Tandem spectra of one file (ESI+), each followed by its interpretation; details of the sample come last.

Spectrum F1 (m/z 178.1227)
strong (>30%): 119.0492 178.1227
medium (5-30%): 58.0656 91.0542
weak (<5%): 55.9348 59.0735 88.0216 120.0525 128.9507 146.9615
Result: Ion formula C11H16NO+; adduct and structure open. RT 9.4 min.
Assigned peaks: 178.1227 precursor; 119.0492 C8H7O+ (loss of C3H9N); 91.0542 C7H7+ (loss of C4H9NO); 58.0656 C3H8N+
Ranked candidates for C11H16NO [M]+: (3-formylphenyl)methyl-trimethylazanium, C[N+](C)(C)Cc1cccc(C=O)c1 (18%); (2-formylphenyl)methyl-trimethylazanium, C[N+](C)(C)Cc1ccccc1C=O (18%); trimethyl(phenacyl)azanium, C[N+](C)(C)CC(=O)c1ccccc1 (16%); (4-formylphenyl)methyl-trimethylazanium, C[N+](C)(C)Cc1ccc(C=O)cc1 (4%); not listed (44%)

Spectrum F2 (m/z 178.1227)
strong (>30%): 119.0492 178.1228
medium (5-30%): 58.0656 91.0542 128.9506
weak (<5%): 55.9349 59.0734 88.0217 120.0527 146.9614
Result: Ion formula C11H16NO+; adduct and structure open. RT 9.7 min.
Assigned peaks: 178.1228 precursor; 119.0492 C8H7O+ (loss of C3H9N); 91.0542 C7H7+ (loss of C4H9NO); 58.0656 C3H8N+
Ranked candidates for C11H16NO [M]+: (3-formylphenyl)methyl-trimethylazanium, C[N+](C)(C)Cc1cccc(C=O)c1 (18%); (2-formylphenyl)methyl-trimethylazanium, C[N+](C)(C)Cc1ccccc1C=O (18%); trimethyl(phenacyl)azanium, C[N+](C)(C)CC(=O)c1ccccc1 (16%); (4-formylphenyl)methyl-trimethylazanium, C[N+](C)(C)Cc1ccc(C=O)cc1 (4%); not listed (44%)

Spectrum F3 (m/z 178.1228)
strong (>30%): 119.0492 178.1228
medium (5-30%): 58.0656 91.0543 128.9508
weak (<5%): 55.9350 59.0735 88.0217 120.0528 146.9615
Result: Ion formula C11H16NO+; adduct and structure open. RT 10.1 min.
Assigned peaks: 178.1228 precursor; 119.0492 C8H7O+ (loss of C3H9N); 91.0543 C7H7+ (loss of C4H9NO); 58.0656 C3H8N+
Ranked candidates for C11H16NO [M]+: (3-formylphenyl)methyl-trimethylazanium, C[N+](C)(C)Cc1cccc(C=O)c1 (34%); (2-formylphenyl)methyl-trimethylazanium, C[N+](C)(C)Cc1ccccc1C=O (27%); trimethyl(phenacyl)azanium, C[N+](C)(C)CC(=O)c1ccccc1 (16%); (4-formylphenyl)methyl-trimethylazanium, C[N+](C)(C)Cc1ccc(C=O)cc1 (4%); not listed (19%)

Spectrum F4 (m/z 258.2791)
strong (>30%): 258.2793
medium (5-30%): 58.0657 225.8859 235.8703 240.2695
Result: Ion formula C16H36NO+; adduct and structure open. RT 10.1 min.
Assigned peaks: 258.2793 precursor; 240.2695 C16H34N+ (loss of H2O); 58.0657 C3H8N+
Ranked candidates for C16H35NO [M+H]+: 14-(dimethylamino)tetradecan-2-ol, CC(O)CCCCCCCCCCCCN(C)C (28%); 1-(dimethylamino)tetradecan-3-ol, CCCCCCCCCCCC(O)CCN(C)C (7%); not listed (65%)

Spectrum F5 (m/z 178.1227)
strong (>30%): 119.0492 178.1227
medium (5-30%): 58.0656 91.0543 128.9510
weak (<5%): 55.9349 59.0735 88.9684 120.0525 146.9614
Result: Ion formula C11H16NO+; adduct and structure open. Likely class: Benzene and substituted derivatives. RT 10.4 min.
Assigned peaks: 178.1227 precursor; 119.0492 C8H7O+ (loss of C3H9N); 91.0543 C7H7+ (loss of C4H9NO); 58.0656 C3H8N+
Ranked candidates for C11H16NO [M]+: (3-formylphenyl)methyl-trimethylazanium, C[N+](C)(C)Cc1cccc(C=O)c1 (34%); (2-formylphenyl)methyl-trimethylazanium, C[N+](C)(C)Cc1ccccc1C=O (27%); trimethyl(phenacyl)azanium, C[N+](C)(C)CC(=O)c1ccccc1 (16%); (4-formylphenyl)methyl-trimethylazanium, C[N+](C)(C)Cc1ccc(C=O)cc1 (4%); not listed (19%)

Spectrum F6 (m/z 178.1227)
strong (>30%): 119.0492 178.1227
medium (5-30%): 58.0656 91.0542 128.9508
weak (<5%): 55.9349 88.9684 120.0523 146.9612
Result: Ion formula C11H16NO+; adduct and structure open. RT 11.0 min.
Assigned peaks: 178.1227 precursor; 119.0492 C8H7O+ (loss of C3H9N); 91.0542 C7H7+ (loss of C4H9NO); 58.0656 C3H8N+
Ranked candidates for C11H16NO [M]+: (3-formylphenyl)methyl-trimethylazanium, C[N+](C)(C)Cc1cccc(C=O)c1 (34%); (2-formylphenyl)methyl-trimethylazanium, C[N+](C)(C)Cc1ccccc1C=O (27%); trimethyl(phenacyl)azanium, C[N+](C)(C)CC(=O)c1ccccc1 (16%); (4-formylphenyl)methyl-trimethylazanium, C[N+](C)(C)Cc1ccc(C=O)cc1 (4%); not listed (19%)

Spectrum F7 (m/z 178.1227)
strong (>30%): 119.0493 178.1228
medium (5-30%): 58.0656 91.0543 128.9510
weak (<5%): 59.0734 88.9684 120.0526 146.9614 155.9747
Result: Ion formula C11H16NO+; adduct and structure open. RT 11.1 min.
Assigned peaks: 178.1228 precursor; 119.0493 C8H7O+ (loss of C3H9N); 91.0543 C7H7+ (loss of C4H9NO); 58.0656 C3H8N+
Ranked candidates for C11H16NO [M]+: (3-formylphenyl)methyl-trimethylazanium, C[N+](C)(C)Cc1cccc(C=O)c1 (34%); (2-formylphenyl)methyl-trimethylazanium, C[N+](C)(C)Cc1ccccc1C=O (27%); trimethyl(phenacyl)azanium, C[N+](C)(C)CC(=O)c1ccccc1 (16%); (4-formylphenyl)methyl-trimethylazanium, C[N+](C)(C)Cc1ccc(C=O)cc1 (4%); not listed (19%)

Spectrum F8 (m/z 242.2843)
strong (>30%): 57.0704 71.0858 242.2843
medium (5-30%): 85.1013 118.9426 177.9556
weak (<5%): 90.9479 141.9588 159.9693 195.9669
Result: Ion formula C16H36N+; adduct and structure open. Likely class: Organonitrogen compounds. RT 11.1 min.
Assigned peaks: 242.2843 precursor; 85.1013 C6H13+; 71.0858 C5H11+; 57.0704 C4H9+

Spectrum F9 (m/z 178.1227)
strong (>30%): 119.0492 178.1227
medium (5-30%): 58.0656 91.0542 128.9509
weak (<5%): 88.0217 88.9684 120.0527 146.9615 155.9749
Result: Ion formula C11H16NO+; adduct and structure open. RT 11.3 min.
Assigned peaks: 178.1227 precursor; 119.0492 C8H7O+ (loss of C3H9N); 91.0542 C7H7+ (loss of C4H9NO); 58.0656 C3H8N+
Ranked candidates for C11H16NO [M]+: (3-formylphenyl)methyl-trimethylazanium, C[N+](C)(C)Cc1cccc(C=O)c1 (18%); (2-formylphenyl)methyl-trimethylazanium, C[N+](C)(C)Cc1ccccc1C=O (18%); trimethyl(phenacyl)azanium, C[N+](C)(C)CC(=O)c1ccccc1 (16%); (4-formylphenyl)methyl-trimethylazanium, C[N+](C)(C)Cc1ccc(C=O)cc1 (4%); not listed (44%)

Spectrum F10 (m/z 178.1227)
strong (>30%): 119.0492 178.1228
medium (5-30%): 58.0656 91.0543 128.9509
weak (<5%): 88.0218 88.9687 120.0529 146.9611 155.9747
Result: Ion formula C11H16NO+; adduct and structure open. RT 11.5 min.
Assigned peaks: 178.1228 precursor; 119.0492 C8H7O+ (loss of C3H9N); 91.0543 C7H7+ (loss of C4H9NO); 58.0656 C3H8N+
Ranked candidates for C11H16NO [M]+: (3-formylphenyl)methyl-trimethylazanium, C[N+](C)(C)Cc1cccc(C=O)c1 (34%); (2-formylphenyl)methyl-trimethylazanium, C[N+](C)(C)Cc1ccccc1C=O (27%); trimethyl(phenacyl)azanium, C[N+](C)(C)CC(=O)c1ccccc1 (16%); (4-formylphenyl)methyl-trimethylazanium, C[N+](C)(C)Cc1ccc(C=O)cc1 (4%); not listed (19%)

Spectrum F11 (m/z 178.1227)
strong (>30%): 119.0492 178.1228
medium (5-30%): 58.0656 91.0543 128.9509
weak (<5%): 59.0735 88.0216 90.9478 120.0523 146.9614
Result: Ion formula C11H16NO+; adduct and structure open. RT 11.6 min.
Assigned peaks: 178.1228 precursor; 119.0492 C8H7O+ (loss of C3H9N); 91.0543 C7H7+ (loss of C4H9NO); 58.0656 C3H8N+
Ranked candidates for C11H16NO [M]+: (3-formylphenyl)methyl-trimethylazanium, C[N+](C)(C)Cc1cccc(C=O)c1 (18%); (2-formylphenyl)methyl-trimethylazanium, C[N+](C)(C)Cc1ccccc1C=O (18%); trimethyl(phenacyl)azanium, C[N+](C)(C)CC(=O)c1ccccc1 (16%); (4-formylphenyl)methyl-trimethylazanium, C[N+](C)(C)Cc1ccc(C=O)cc1 (4%); not listed (44%)

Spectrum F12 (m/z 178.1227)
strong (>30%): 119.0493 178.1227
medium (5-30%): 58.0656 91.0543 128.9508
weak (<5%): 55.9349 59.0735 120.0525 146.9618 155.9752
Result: Ion formula C11H16NO+; adduct and structure open. RT 11.8 min.
Assigned peaks: 178.1227 precursor; 119.0493 C8H7O+ (loss of C3H9N); 91.0543 C7H7+ (loss of C4H9NO); 58.0656 C3H8N+
Ranked candidates for C11H16NO [M]+: (3-formylphenyl)methyl-trimethylazanium, C[N+](C)(C)Cc1cccc(C=O)c1 (34%); (2-formylphenyl)methyl-trimethylazanium, C[N+](C)(C)Cc1ccccc1C=O (27%); trimethyl(phenacyl)azanium, C[N+](C)(C)CC(=O)c1ccccc1 (16%); (4-formylphenyl)methyl-trimethylazanium, C[N+](C)(C)Cc1ccc(C=O)cc1 (4%); not listed (19%)

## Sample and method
Acquired on: Q-Exactive plus
Study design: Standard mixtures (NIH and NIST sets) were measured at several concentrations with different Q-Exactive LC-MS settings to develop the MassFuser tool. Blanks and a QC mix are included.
Run type: blank
Study: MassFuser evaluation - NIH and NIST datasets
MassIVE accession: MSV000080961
